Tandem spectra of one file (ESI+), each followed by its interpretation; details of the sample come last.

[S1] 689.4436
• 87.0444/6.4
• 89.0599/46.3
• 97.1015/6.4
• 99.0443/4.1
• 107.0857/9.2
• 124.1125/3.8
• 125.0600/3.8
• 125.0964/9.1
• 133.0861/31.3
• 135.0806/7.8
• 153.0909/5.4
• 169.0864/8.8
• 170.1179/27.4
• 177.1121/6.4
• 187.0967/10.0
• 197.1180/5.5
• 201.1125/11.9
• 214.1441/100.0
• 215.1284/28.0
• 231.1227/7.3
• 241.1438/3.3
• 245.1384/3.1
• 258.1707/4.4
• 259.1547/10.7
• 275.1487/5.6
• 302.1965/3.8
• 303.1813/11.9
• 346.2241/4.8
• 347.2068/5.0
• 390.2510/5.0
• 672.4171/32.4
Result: Composition C31H65N2O14+; not identified further. Another ion of the same compound would help confirm this. tR 366 s.
Annotated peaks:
  87.0444: C4H7O2+
  89.0599: C4H9O2+
  97.1015: C7H13+
  99.0443: C5H7O2+
  107.0857: C8H11+
  125.0964: C8H13O+
  135.0806: C9H11O+
  153.0909: C9H13O2+
  169.0864: C9H13O3+
  170.1179: C9H16NO2+
  187.0967: C9H15O4+
  197.1180: C11H17O3+
  201.1125: C10H17O4+
  214.1441: C11H20NO3+
  215.1284: C11H19O4+
  231.1227: C11H19O5+
  258.1707: C13H24NO4+
  259.1547: C13H23O5+
  275.1487: C13H23O6+
  303.1813: C15H27O6+
  346.2241: C17H32NO6+
  347.2068: C17H31O7+
  672.4171: C31H62NO14+ (NH3 lost)

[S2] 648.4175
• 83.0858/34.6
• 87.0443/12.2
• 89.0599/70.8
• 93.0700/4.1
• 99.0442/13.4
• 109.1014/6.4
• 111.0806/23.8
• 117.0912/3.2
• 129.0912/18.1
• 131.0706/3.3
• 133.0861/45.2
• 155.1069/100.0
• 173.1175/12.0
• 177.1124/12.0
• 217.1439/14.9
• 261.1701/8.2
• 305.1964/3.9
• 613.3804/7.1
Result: Likely formula C29H58O14 ([M+NH4]+, ion C29H62NO14+). tR 367 s.
Annotated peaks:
  83.0858: C6H11+
  87.0443: C4H7O2+
  89.0599: C4H9O2+
  93.0700: C7H9+
  99.0442: C5H7O2+
  109.1014: C8H13+
  111.0806: C7H11O+
  129.0912: C7H13O2+
  155.1069: C9H15O2+
  173.1175: C9H17O3+
  217.1439: C11H21O4+
  261.1701: C13H25O5+
  613.3804: C29H57O13+ (H2O + NH3 lost)

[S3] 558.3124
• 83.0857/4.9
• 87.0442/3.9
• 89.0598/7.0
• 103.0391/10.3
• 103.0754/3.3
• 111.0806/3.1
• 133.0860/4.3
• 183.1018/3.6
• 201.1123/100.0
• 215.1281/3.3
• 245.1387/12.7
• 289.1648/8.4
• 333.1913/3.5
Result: Likely formula C24H44O13 ([M+NH4]+, ion C24H48NO13+). Likely class: Carboxylic acids and derivatives. tR 372 s.
Ranked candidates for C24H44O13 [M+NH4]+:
  O=C(O)CCCCCCC(=O)OCCOCCOCCOCCOCCOCCOCCOCC(=O)O (in silico) (0.14)
  something else (0.86)
Annotated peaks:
  83.0857: C6H11+
  89.0598: C4H9O2+
  103.0391: C4H7O3+
  201.1123: C10H17O4+
  245.1387: C12H21O5+
  289.1648: C14H25O6+

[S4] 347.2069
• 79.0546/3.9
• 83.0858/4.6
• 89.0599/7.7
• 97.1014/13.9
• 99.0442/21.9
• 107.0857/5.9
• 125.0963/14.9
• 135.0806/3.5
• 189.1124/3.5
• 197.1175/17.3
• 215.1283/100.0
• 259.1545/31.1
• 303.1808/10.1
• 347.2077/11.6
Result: Likely formula C17H30O7 ([M+H]+, ion C17H31O7+). tR 373 s.
Ranked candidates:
  1,4,7,10,13-pentaoxacyclodocosane-14,22-dione, O=C1CCCCCCCC(=O)OCCOCCOCCOCCO1 as [M+H]+ (0.48)
  bis[2-(2-hydroxyethoxy)ethyl] nonanedioate, O=C(CCCCCCCC(=O)OCCOCCO)OCCOCCO as [M+H-H2O]+ (0.10)
  something else (0.42)
Annotated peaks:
  83.0858: C6H11+
  89.0599: C4H9O2+
  97.1014: C7H13+
  99.0442: C5H7O2+
  107.0857: C8H11+
  125.0963: C8H13O+
  197.1175: C11H17O3+
  215.1283: C11H19O4+
  259.1545: C13H23O5+ (C4H8O2 lost)
  303.1808: C15H27O6+ (C2H4O lost)
  347.2077: C17H31O7+ (precursor)

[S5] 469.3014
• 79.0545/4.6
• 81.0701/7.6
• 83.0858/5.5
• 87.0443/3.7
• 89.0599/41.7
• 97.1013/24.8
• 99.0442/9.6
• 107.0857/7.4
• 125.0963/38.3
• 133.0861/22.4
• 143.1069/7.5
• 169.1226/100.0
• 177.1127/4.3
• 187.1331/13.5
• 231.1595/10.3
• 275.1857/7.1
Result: Likely formula C22H44O10 ([M+H]+, ion C22H45O10+). Likely class: Fatty Acyls. tR 379 s.
Annotated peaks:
  79.0545: C6H7+
  81.0701: C6H9+
  83.0858: C6H11+
  89.0599: C4H9O2+
  97.1013: C7H13+
  99.0442: C5H7O2+
  107.0857: C8H11+
  125.0963: C8H13O+
  143.1069: C8H15O2+
  169.1226: C10H17O2+
  187.1331: C10H19O3+
  231.1595: C12H23O4+
  275.1857: C14H27O5+

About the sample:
Source given for the study: environmental samples
MS platform: Q Exactive
Study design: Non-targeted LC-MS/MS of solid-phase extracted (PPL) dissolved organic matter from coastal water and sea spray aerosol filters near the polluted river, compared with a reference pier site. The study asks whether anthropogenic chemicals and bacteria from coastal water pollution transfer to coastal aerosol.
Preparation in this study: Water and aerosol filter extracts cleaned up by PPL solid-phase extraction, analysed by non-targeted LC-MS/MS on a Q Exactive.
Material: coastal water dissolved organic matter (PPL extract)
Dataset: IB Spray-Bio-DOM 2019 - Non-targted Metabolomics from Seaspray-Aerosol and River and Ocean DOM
